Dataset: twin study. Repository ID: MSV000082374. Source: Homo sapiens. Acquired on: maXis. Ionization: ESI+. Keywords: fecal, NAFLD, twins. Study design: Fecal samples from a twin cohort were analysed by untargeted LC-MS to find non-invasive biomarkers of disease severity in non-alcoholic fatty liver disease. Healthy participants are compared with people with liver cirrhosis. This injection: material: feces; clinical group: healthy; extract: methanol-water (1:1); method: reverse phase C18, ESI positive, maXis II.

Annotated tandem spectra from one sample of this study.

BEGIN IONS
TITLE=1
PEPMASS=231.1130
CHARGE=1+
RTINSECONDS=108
83.0856 8 C6H11+
110.0719 6
115.0543 8 C9H7+
118.0657 6 C8H8N+
130.0634 14
143.0738 16
144.0739 6
158.0965 100 C11H12N+ loss of C2H3NO2
159.0988 12
168.0781 8
188.0721 29
189.0755 18
214.0849 60 C13H12NO2+ loss of NH3
215.0964 25
END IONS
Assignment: Likely formula C13H14N2O2 ([M+H]+, ion C13H15N2O2+). (p = 0.93).
Candidates for C13H14N2O2 [M+H]+, with the chance of each: Tetrahydroharman-3-carboxylic acid, CC1NC(C(=O)O)Cc2c1[nH]c1ccccc21: 0.31 | something else: 0.69

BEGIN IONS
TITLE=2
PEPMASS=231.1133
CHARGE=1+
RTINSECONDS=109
130.0641 7 C9H8N+
137.1198 5
143.0715 25 C10H9N+•
155.0695 5
158.0601 5
158.0960 100 C11H12N+ loss of C2H3NO2
158.1686 5
159.1010 15
168.0810 14 C12H10N+ loss of CH5NO2
188.0688 17 C11H10NO2+ loss of C2H5N
207.0985 5
214.0861 71 C13H12NO2+ loss of NH3
215.0849 13
231.1132 90 C13H15N2O2+ precursor
END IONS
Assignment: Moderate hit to Tetrahydroharman-3-carboxylic acid, CC1NC(C(=O)O)Cc2c1[nH]c1ccccc21; C13H14N2O2 as [M+H]+. The formula is firmer than the structure. (Alkaloids and derivatives / Harmala alkaloids)

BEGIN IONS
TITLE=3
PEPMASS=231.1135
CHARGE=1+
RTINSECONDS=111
130.0652 26 C9H8N+ indolylmethyl (quinolinium)
143.0716 16 C10H9N+•
144.0745 5
144.0874 7
147.0044 5
156.0812 6
157.0892 5
158.0955 100 C11H12N+ loss of C2H3NO2
159.1016 7
168.0790 14
169.0767 5
188.0710 32 C11H10NO2+ loss of C2H5N
214.0865 55 C13H12NO2+ loss of NH3
231.1122 36 C13H15N2O2+ precursor
END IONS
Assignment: C13H14N2O2, seen as [M+H]+. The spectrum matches Tetrahydroharman-3-carboxylic acid, CC1NC(C(=O)O)Cc2c1[nH]c1ccccc21 (MSI level 2). (Harmala alkaloids)

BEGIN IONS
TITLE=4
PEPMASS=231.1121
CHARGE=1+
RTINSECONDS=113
130.0624 18
132.0809 9
142.0639 5
143.0689 22
146.0610 19
151.0742 6
151.1474 10
154.0618 20
158.0967 100 C11H12N+ loss of C2H3NO2
168.0782 14
188.0727 19
214.0861 26 C13H12NO2+ loss of NH3
231.1107 9 C13H15N2O2+ precursor
END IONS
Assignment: [M+H]+ of Tetrahydroharman-3-carboxylic acid (C13H14N2O2); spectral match. c12[nH]c3ccccc3c1CC(C(=O)O)NC2C. Compound class: Harmala alkaloids.

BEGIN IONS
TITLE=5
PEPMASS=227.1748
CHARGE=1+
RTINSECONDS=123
96.0805 13 C6H10N+
113.1049 3
115.0743 3 C6H11O2+
144.9786 2
155.0814 3 C7H11N2O2+ loss of C5H12
179.9575 3
227.1744 100 C12H23N2O2+ precursor
END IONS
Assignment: The ion is C12H23N2O2+. (p = 0.90)

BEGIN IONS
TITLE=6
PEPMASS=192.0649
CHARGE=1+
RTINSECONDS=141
118.0691 7
128.0500 29 C9H6N+ loss of CH2O2 + H2O
129.0456 7
146.0596 100 C9H8NO+ loss of CH2O2
147.0618 5
153.0553 6
174.0536 16 C10H8NO2+ loss of H2O
175.0580 9
END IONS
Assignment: [M+H]+, C10H9NO3, O=C(O)CC1C(=O)Nc2ccccc21, (2-oxo-2,3-dihydro-1H-indol-3-yl)acetic acid [level 2] Could also be O=C(O)Cc1c(O)[nH]c2ccccc12. (Indoles and derivatives)

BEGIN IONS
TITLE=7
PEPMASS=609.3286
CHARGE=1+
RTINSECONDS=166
180.1025 14
299.1399 15 C20H17N3+•
319.1649 11 C17H23N2O4+
331.1664 11
343.1674 22 C24H23O2+
344.1714 30 C19H24N2O4+•
359.1590 22 C19H23N2O5+
438.2021 24 C24H28N3O5+
466.2358 62 C31H32NO3+
467.2374 33 C26H33N3O5+•
468.2456 23 C26H34N3O5+
591.3170 100 C33H43N4O6+ loss of H2O
592.3204 47
609.3312 45 C33H45N4O7+ precursor
END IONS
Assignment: Likely formula C33H44N4O7 ([M+H]+, ion C33H45N4O7+). Likely class: Tetrapyrroles and derivatives. (p = 0.95)

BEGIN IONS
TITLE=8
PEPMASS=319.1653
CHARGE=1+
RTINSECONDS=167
134.0567 15
148.0744 47 C9H10NO+
166.0859 100 C9H12NO2+
167.0930 6
188.0680 8
194.0798 86 C10H12NO3+
273.1601 32 C16H21N2O2+ loss of CH2O2
274.1581 6
284.0900 7
291.1692 16 C16H23N2O3+ loss of CO
301.1548 29 C17H21N2O3+ loss of H2O
302.1006 24
302.1611 12
319.1688 19
END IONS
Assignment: Likely formula C17H22N2O4 ([M+H]+, ion C17H23N2O4+). (p = 0.92)

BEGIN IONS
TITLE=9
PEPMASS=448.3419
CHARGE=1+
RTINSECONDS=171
100.0752 5 C5H10NO+
147.1140 4
161.1317 16 C12H17+
173.1320 5 C13H17+
255.2092 6 C19H27+
273.2205 6 C19H29O+
412.3216 4 C27H42NO2+ loss of 2 H2O
430.3306 100 C27H44NO3+ loss of H2O
431.3352 15
448.3419 24 C27H46NO4+ precursor
END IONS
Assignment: The ion is C27H46NO4+. Likely class: Steroids and steroid derivatives. (p = 1.00)

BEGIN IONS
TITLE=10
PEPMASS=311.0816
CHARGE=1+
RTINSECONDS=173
79.0154 3
93.0553 3 C3H9O3+
108.0419 28
152.0614 3
156.0106 27 C6H6NO2S+
156.0768 49 C6H10N3O2+
157.0728 2
158.0076 4
173.0579 5 C9H7N3O+•
218.0209 4 C6H8N3O4S+ loss of C6H7N
236.0310 3
245.1063 4
246.1018 6
311.0815 100 C12H15N4O4S+ precursor
END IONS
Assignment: [M+H]+ of C12H14N4O4S. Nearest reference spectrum Sulfadimethoxine, c1(S(=O)(=O)Nc2cc(OC)nc(OC)n2)ccc(N)cc1; the fit is partial, so an isomer is as likely. The spectrum does not separate it from Sulfadoxine (COc1ncnc(NS(=O)(=O)c2ccc(N)cc2)c1OC). Class: Benzene and substituted derivatives.

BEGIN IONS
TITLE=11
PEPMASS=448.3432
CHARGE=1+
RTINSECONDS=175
128.0708 7 C6H10NO2+
161.1318 5 C12H17+
430.3324 100 C27H44NO3+ loss of H2O
431.3360 20
448.3428 14 C27H46NO4+ precursor
END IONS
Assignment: The ion is C27H46NO4+. Likely class: Steroids and steroid derivatives. (p = 1.00)

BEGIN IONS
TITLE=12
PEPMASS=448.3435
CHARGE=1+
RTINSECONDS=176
161.1330 6
273.2211 9 C19H29O+
430.3322 100 C27H44NO3+ loss of H2O
431.3356 22
432.3414 4
448.3429 52 C27H46NO4+ precursor
END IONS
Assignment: The ion is C27H46NO4+. Likely class: Steroids and steroid derivatives. (p = 1.00)

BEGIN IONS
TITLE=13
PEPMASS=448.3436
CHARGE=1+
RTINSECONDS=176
128.0715 4
161.1326 8 C12H17+
273.2214 9 C19H29O+
428.3167 10
429.3160 5
430.3322 100 C27H44NO3+ loss of H2O
431.3353 32
432.3409 7
446.3222 5
448.3429 93 C27H46NO4+ precursor
END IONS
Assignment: The ion is C27H46NO4+. Likely class: Steroids and steroid derivatives. (p = 1.00)

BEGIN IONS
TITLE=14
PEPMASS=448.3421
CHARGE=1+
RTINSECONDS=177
100.0768 4
128.0667 23
131.0843 4 C10H11+
140.1015 4
161.1306 13
185.1280 5
255.2108 11 C19H27+
256.2068 5
273.2196 23 C19H29O+
428.3163 13
430.3297 100 C27H44NO3+ loss of H2O
431.3361 27 C27H45NO3+•
446.3395 5
448.3484 19
END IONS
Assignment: The ion is C27H46NO4+. Likely class: Steroids and steroid derivatives. (p = 1.00)

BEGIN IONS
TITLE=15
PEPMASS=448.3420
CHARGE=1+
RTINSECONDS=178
128.0687 9
129.0717 5
161.1296 6
273.2214 5 C19H29O+
428.3173 11
430.3302 100 C27H44NO3+ loss of H2O
431.3358 25
432.3354 4
448.3437 15 C27H46NO4+ precursor
END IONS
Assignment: The ion is C27H46NO4+. Likely class: Steroids and steroid derivatives. (p = 1.00)

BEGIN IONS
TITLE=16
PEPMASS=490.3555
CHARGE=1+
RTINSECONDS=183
135.0787 17
147.0826 14
161.1332 42
255.2075 16
273.2208 48 C19H29O+
383.2945 15 C26H39O2+
384.3024 9
412.3271 98
413.3239 56 C24H45O5+ loss of C5H3N
443.3163 100 C28H43O4+ loss of CH5NO
444.3234 18 C28H44O4+•
472.3396 40 C29H46NO4+ loss of H2O
473.3461 13 C29H47NO4+•
488.3193 18
END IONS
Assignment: Likely formula C29H47NO5 ([M+H]+, ion C29H48NO5+). Likely class: Steroids and steroid derivatives. (p = 0.92)

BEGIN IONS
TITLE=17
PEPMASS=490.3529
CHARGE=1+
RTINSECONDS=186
135.0790 4 C9H11O+
147.1129 4
161.1322 12 C12H17+
178.1225 5 C11H16NO+
255.2121 6
273.2234 12
274.2221 4
383.3003 8
412.3255 13
430.3328 81 C27H44NO3+ loss of C2H4O2
431.3396 20 C27H45NO3+•
472.3415 12 C29H46NO4+ loss of H2O
473.3466 6
490.3532 100 C29H48NO5+ precursor
END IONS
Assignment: Likely formula C29H47NO5 ([M+H]+, ion C29H48NO5+). Likely class: Steroids and steroid derivatives. (p = 0.93).
Candidates for C29H47NO5 [M+H]+, with the chance of each: CC(=O)OC1CC(CO)CNC12OC1CC3C4CCC5CC(O)CCC5(C)C4CCC3(C)C1C2C (in silico): 0.15 | CC(=O)OC1CCC2(C)C(CCC3C2CCC2(C)C3CC3OC4(NCC(CO)CC4O)C(C)C32)C1 (in silico): 0.03 | something else: 0.82

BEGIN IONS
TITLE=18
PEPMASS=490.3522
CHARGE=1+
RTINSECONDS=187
121.0640 5 C8H9O+
135.0776 4
161.1318 13 C12H17+
273.2221 19
383.2974 5
412.3213 18 C27H42NO2+ loss of C2H6O3
413.3235 4
430.3323 64 C27H44NO3+ loss of C2H4O2
431.3365 18
432.3439 5 C27H46NO3+ loss of C2H2O2
443.3148 6 C28H43O4+ loss of CH5NO
472.3433 13 C29H46NO4+ loss of H2O
473.3454 4
490.3532 100 C29H48NO5+ precursor
END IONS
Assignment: Likely formula C29H47NO5 ([M+H]+, ion C29H48NO5+). Likely class: Steroids and steroid derivatives. (p = 0.92).
Candidates for C29H47NO5 [M+H]+, with the chance of each: CC(=O)OC1CC(CO)CNC12OC1CC3C4CCC5CC(O)CCC5(C)C4CCC3(C)C1C2C (in silico): 0.15 | CC(=O)OC1CCC2(C)C(CCC3C2CCC2(C)C3CC3OC4(NCC(CO)CC4O)C(C)C32)C1 (in silico): 0.03 | something else: 0.82

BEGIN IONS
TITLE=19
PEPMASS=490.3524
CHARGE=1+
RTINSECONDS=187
121.0633 4
161.1317 14 C12H17+
255.2112 8 C19H27+
273.2213 10 C19H29O+
274.2261 3
383.2949 7 C26H39O2+
412.3215 14 C27H42NO2+ loss of C2H6O3
413.3275 3
430.3315 65 C27H44NO3+ loss of C2H4O2
431.3351 15
472.3430 13 C29H46NO4+ loss of H2O
473.3469 3
490.3528 100 C29H48NO5+ precursor
END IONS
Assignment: The ion is C29H48NO5+. Likely class: Steroids and steroid derivatives. (p = 1.00)

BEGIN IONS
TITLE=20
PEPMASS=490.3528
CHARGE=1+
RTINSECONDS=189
121.0635 3 C8H9O+
161.1317 9 C12H17+
255.2115 4
273.2208 8 C19H29O+
383.2942 6 C26H39O2+
412.3214 12 C27H42NO2+ loss of C2H6O3
430.3318 59 C27H44NO3+ loss of C2H4O2
431.3343 16
472.3422 10 C29H46NO4+ loss of H2O
490.3530 100 C29H48NO5+ precursor
END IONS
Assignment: Likely formula C29H47NO5 ([M+H]+, ion C29H48NO5+). Likely class: Steroids and steroid derivatives. (p = 0.94).
Candidates for C29H47NO5 [M+H]+, with the chance of each: CC(=O)OC1CC(CO)CNC12OC1CC3C4CCC5CC(O)CCC5(C)C4CCC3(C)C1C2C (in silico): 0.15 | CC(=O)OC1CCC2(C)C(CCC3C2CCC2(C)C3CC3OC4(NCC(CO)CC4O)C(C)C32)C1 (in silico): 0.03 | something else: 0.82

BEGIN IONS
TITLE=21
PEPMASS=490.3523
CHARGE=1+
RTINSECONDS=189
147.1168 3 C11H15+
161.0970 3
161.1320 10 C12H17+
255.2085 4 C19H27+
273.2233 9
383.3002 5
412.3225 11
413.3271 4
430.3313 72 C27H44NO3+ loss of C2H4O2
431.3355 14
472.3423 15 C29H46NO4+ loss of H2O
473.3435 5
490.3530 100 C29H48NO5+ precursor
END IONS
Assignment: Likely formula C29H47NO5 ([M+H]+, ion C29H48NO5+). Likely class: Steroids and steroid derivatives. (p = 0.93).
Candidates for C29H47NO5 [M+H]+, with the chance of each: CC(=O)OC1CC(CO)CNC12OC1CC3C4CCC5CC(O)CCC5(C)C4CCC3(C)C1C2C (in silico): 0.15 | CC(=O)OC1CCC2(C)C(CCC3C2CCC2(C)C3CC3OC4(NCC(CO)CC4O)C(C)C32)C1 (in silico): 0.03 | something else: 0.82

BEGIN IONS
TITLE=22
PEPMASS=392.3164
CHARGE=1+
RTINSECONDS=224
107.0860 5 C8H11+
145.1010 5 C11H13+
147.1163 6 C11H15+
215.1805 6
321.2526 6
327.2684 16 C23H35O+ loss of CH7NO2
337.2503 5
339.2684 20 C24H35O+ loss of 2 H2O + NH3
340.2696 7
355.2615 25
356.2950 100 C24H38NO+ loss of 2 H2O
357.2983 30
373.2729 24
374.3000 12
END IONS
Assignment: The ion is C24H42NO3+. This ion alone may not settle the call. (p = 0.90)

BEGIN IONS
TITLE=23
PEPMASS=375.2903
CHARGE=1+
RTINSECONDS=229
95.0846 12 C7H11+
105.0696 14 C8H9+
133.1020 13
135.1165 22 C10H15+
145.1019 12
147.1170 30 C11H15+
163.1503 14
175.1458 14
187.1480 12 C14H19+
215.1763 26
243.2113 21 C18H27+
261.1846 12 C17H25O2+
357.2794 100 C24H37O2+ loss of H2O
358.2793 40
END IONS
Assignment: The ion is C24H39O3+. Likely class: Steroids and steroid derivatives. Possibly formed in the source. (p = 0.91)

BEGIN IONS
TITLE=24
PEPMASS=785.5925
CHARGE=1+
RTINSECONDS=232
135.1160 8 C10H15+
175.1467 7 C13H19+
261.1855 5 C17H25O2+
339.2654 8 C24H35O+
340.2683 5
357.2793 100 C24H37O2+
358.2841 26
375.2885 15 C24H39O3+
376.2949 4
391.1093 6
END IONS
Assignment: The ion is C48H81O8+. Likely class: Steroids and steroid derivatives. (p = 1.00).
Candidates for C24H40O4 [2M+H]+, with the chance of each: Deoxycholic acid, CC(CCC(=O)O)C1CCC2C3CCC4CC(O)CCC4(C)C3CC(O)C12C: 0.30 | Isodeoxycholic acid, CC(CCC(=O)O)C1CCC2C3C(O)CC4CCCCC4(C)C3CC(O)C12C: 0.11 | ChenoDeoxyCholic acid, CC(CCC(=O)O)C1CCC2C3C(O)CC4CC(O)CCC4(C)C3CCC12C: 0.09 | CC(CCC(=O)O)C1CCC2C3CCC4CC(O)CCC4(C)C3C(O)CC12C: 0.06 | 1beta,3alpha-Dihydroxy-5beta-cholan-24-oic Acid, CC(CCC(=O)O)C1CCC2C3CCC4CC(O)CC(O)C4(C)C3CCC12C: 0.04 | something else: 0.40

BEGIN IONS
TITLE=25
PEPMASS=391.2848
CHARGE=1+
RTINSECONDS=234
145.1001 16 C11H13+
149.1328 6 C11H17+
159.1167 6
199.1464 5 C15H19+
215.1793 7 C16H23+
309.2581 57 C23H33+ loss of CH6O4
310.2622 14
327.2691 5 C23H35O+ loss of CH2O2 + H2O
337.2532 24 C24H33O+ loss of 3 H2O
355.2638 100 C24H35O2+ loss of 2 H2O
356.2665 16
373.2746 63 C24H37O3+ loss of H2O
374.2788 10
391.2852 14 C24H39O4+ precursor
END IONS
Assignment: [M+H]+ of 12-Ketolithocholic acid (C24H38O4); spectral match. C12CCC(C(C)CCC(=O)O)C1(C)C(=O)CC1C2CCC2CC(O)CCC21C. Belongs to Steroids and steroid derivatives.

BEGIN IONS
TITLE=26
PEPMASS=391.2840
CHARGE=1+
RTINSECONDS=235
145.1006 9 C11H13+
199.1475 6 C15H19+
215.1799 6 C16H23+
245.1507 4
309.2563 70 C23H33+ loss of CH6O4
310.2603 15
319.2411 4 C24H31+ loss of H8O4
337.2524 24 C24H33O+ loss of 3 H2O
338.2562 6
355.2624 100 C24H35O2+ loss of 2 H2O
356.2655 24
373.2728 77 C24H37O3+ loss of H2O
374.2762 20
391.2838 13 C24H39O4+ precursor
END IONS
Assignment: 12-Ketolithocholic acid, C24H38O4, [M+H]+, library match (level 2). SMILES CC(CCC(=O)O)C1CCC2C3CCC4CC(O)CCC4(C)C3CC(=O)C12C. Belongs to Lipids and lipid-like molecules / Steroids and steroid derivatives.

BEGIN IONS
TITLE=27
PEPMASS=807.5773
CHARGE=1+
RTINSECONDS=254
357.2790 13 C24H37O2+
413.2416 8
413.2655 9
415.2833 100 C26H39O4+
416.2853 28
431.2494 8
433.2926 13
434.2942 5
449.2592 13
608.4216 17
608.9238 11
609.4225 4
END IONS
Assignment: The ion is C48H80NaO8+. Likely class: Steroids and steroid derivatives. (p = 1.00)

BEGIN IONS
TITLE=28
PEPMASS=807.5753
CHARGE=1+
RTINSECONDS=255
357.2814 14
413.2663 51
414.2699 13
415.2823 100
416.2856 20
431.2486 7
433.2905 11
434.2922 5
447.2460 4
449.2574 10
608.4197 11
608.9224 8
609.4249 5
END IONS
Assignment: The ion is C48H80NaO8+. Likely class: Steroids and steroid derivatives. (p = 1.00)

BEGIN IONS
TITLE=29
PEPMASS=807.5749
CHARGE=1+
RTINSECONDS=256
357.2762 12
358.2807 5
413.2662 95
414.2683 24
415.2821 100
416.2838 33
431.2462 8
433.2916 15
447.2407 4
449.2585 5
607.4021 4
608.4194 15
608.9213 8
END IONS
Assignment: The ion is C48H80NaO8+. Likely class: Steroids and steroid derivatives. (p = 0.96)

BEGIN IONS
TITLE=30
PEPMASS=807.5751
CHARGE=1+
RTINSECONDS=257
357.2778 5 C24H37O2+
413.2663 100
414.2672 20
415.2801 60
416.2869 12 C24H41NaO4+•
433.2951 7 C26H41O5+
END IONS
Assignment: The ion is C48H80NaO8+. Likely class: Steroids and steroid derivatives. (p = 0.96)

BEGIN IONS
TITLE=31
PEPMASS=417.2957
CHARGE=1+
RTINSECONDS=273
106.0467 9
145.0599 32 C5H9N2O3+
163.0740 11 C10H11O2+
237.2207 21 C16H29O+
266.2457 20 C17H32NO+
284.2575 17 C17H34NO2+
312.2525 100 C18H34NO3+
313.2539 20
358.3122 8
381.2749 21 C21H37N2O4+ loss of 2 H2O
399.2851 66 C21H39N2O5+ loss of H2O
399.3263 8
400.2912 17
401.2949 9
END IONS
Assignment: Likely formula C21H40N2O6 ([M+H]+, ion C21H41N2O6+). Likely class: Carboxylic acids and derivatives. (p = 0.96).
Candidates for C21H40N2O6 [M+H]+, with the chance of each: CCCCCCCCCCCCCC(O)CC(=O)NCC(=O)NC(CO)C(=O)O (in silico): 0.20 | CC(C)CCCCCCCCCCC(O)CC(=O)NCC(=O)NC(CO)C(=O)O (in silico): 0.04 | something else: 0.76

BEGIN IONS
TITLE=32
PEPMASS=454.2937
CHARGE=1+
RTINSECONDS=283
95.0923 5
105.0648 6
155.0092 5 C3H8O5P+
169.1004 6 C13H13+
177.1645 6
198.0530 9
201.1642 11 C15H21+
282.2776 11 C18H36NO+
313.2724 100 C19H37O3+
314.2747 20
321.6784 7
393.2459 14
446.7786 6
454.2901 7 C21H45NO7P+ precursor
END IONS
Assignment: Fragments are those of a lysophosphatidylethanolamine. Mass fits LPE 16:0, C21H44NO7P, as [M+H]+.

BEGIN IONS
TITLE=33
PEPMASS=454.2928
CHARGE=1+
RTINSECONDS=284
282.2799 10 C18H36NO+
283.2861 5
313.2752 100
314.2753 11
393.2363 6 C19H38O6P+ loss of C2H7NO
436.2811 5 C21H43NO6P+ loss of H2O
END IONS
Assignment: lysophosphatidylethanolamine; LPE 16:0; C21H44NO7P; [M+H]+.
